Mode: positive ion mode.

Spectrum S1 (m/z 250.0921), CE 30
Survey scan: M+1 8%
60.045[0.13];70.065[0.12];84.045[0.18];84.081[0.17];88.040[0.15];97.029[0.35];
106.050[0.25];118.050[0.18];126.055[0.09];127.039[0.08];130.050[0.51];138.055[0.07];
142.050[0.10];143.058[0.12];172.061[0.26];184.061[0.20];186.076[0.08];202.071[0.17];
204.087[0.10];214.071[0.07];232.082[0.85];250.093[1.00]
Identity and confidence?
The ion is C9H16NO7+. Retention time: 9.2 min.
Structure candidates for C9H17NO8 [M+H-H2O]+, most likely first: N-(1-Deoxy-1-fructosyl)serine, O=C(O)C(CO)NCC1(O)OC(CO)C(O)C1O, p=0.06; O=C(O)C(CO)NCC(=O)C(O)C(O)C(O)CO, p=0.05; O=C(O)C(CO)NCC1(O)OCC(O)C(O)C1O, p=0.05; O=CC(NC(CO)C(=O)O)C(O)C(O)C(O)CO (in silico), p=0.03; other, p=0.81

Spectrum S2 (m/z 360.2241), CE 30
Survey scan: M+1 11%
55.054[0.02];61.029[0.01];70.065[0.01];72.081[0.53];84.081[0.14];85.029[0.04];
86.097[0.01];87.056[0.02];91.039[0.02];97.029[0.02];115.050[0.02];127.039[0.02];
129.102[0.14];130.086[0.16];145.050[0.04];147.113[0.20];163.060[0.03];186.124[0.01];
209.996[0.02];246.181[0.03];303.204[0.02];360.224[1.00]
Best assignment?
Peaks explained: 147.113 C6H15N2O2+, 72.081 C4H10N+. C15H30N5O5+; most likely C15H29N5O5 as [M+H]+. No structure assigned. Class: Polypeptides. Retention time: 9.2 min.
Structure candidates for C15H29N5O5 [M+H]+, most likely first: CC(C)C(NC(=O)CNC(=O)CN)C(=O)NC(CCCCN)C(=O)O (in silico), p=0.18; other, p=0.82

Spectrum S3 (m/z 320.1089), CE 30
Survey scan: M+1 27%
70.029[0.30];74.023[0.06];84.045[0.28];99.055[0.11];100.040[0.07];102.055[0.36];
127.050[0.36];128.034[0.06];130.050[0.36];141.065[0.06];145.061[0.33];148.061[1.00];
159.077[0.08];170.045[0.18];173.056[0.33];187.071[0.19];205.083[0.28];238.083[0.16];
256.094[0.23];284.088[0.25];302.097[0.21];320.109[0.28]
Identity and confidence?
C11H18N3O8+; most likely C11H17N3O8 as [M+H]+. No structure assigned. Retention time: 9.2 min.
Structure candidates for C11H17N3O8 [M+H]+, most likely first: Asp-Gly-Glu, NC(CC(=O)O)C(=O)NCC(=O)NC(CCC(=O)O)C(=O)O, p=0.26; NC(CC(=O)NCC(=O)NC(CCC(=O)O)C(=O)O)C(=O)O (in silico), p=0.04; other, p=0.70

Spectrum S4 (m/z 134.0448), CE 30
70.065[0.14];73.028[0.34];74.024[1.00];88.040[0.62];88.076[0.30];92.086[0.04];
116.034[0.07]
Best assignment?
The ion is C4H8NO4+. Retention time: 9.2 min.

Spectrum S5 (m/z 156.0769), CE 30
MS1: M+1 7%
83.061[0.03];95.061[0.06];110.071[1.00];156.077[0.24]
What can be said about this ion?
Best structure, with high confidence: histidine, NC(Cc1c[nH]cn1)C(=O)O (C6H9N3O2, [M+H]+). Retention time: 9.2 min.
Structure candidates for C6H9N3O2 [M+H]+, most likely first: histidine, NC(Cc1c[nH]cn1)C(=O)O, p=0.91; other, p=0.09

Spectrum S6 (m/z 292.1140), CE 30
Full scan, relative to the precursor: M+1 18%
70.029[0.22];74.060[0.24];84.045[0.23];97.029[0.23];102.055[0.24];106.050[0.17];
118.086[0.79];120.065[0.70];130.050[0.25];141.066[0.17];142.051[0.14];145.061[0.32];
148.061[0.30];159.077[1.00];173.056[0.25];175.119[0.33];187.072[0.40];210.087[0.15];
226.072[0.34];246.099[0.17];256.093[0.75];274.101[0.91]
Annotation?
Fragment formulas: 256.093 C10H14N3O5+, 159.077 C6H11N2O3+, 118.086 C5H12NO2+. C10H18N3O7+; most likely C10H17N3O7 as [M+H]+. No structure assigned. Retention time: 9.2 min.

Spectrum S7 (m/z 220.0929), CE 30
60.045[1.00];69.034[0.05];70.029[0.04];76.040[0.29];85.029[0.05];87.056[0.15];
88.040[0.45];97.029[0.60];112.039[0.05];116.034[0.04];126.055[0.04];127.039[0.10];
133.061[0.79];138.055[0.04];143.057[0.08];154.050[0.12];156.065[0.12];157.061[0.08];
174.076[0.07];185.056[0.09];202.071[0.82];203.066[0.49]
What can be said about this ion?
C7H14N3O5+; most likely C7H13N3O5 as [M+H]+. No structure assigned. Class: Carboxylic acids and derivatives. Retention time: 9.2 min.

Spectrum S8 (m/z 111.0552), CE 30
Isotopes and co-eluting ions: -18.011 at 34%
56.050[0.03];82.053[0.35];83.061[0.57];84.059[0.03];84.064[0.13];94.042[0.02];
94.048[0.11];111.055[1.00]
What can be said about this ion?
Fragments: 83.061 C4H7N2+, 56.050 C3H6N+. C5H7N2O+; most likely C5H6N2O as [M+H]+. No structure assigned. Retention time: 9.2 min.
Structure candidates for C5H6N2O [M+H]+, most likely first: Imidazole-4-acetaldehyde, O=CCc1c[nH]cn1, p=0.63; other, p=0.37

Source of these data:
Acquired on: Thermo Q Exactive HF hybrid Orbitrap
Run type: pooled QC
This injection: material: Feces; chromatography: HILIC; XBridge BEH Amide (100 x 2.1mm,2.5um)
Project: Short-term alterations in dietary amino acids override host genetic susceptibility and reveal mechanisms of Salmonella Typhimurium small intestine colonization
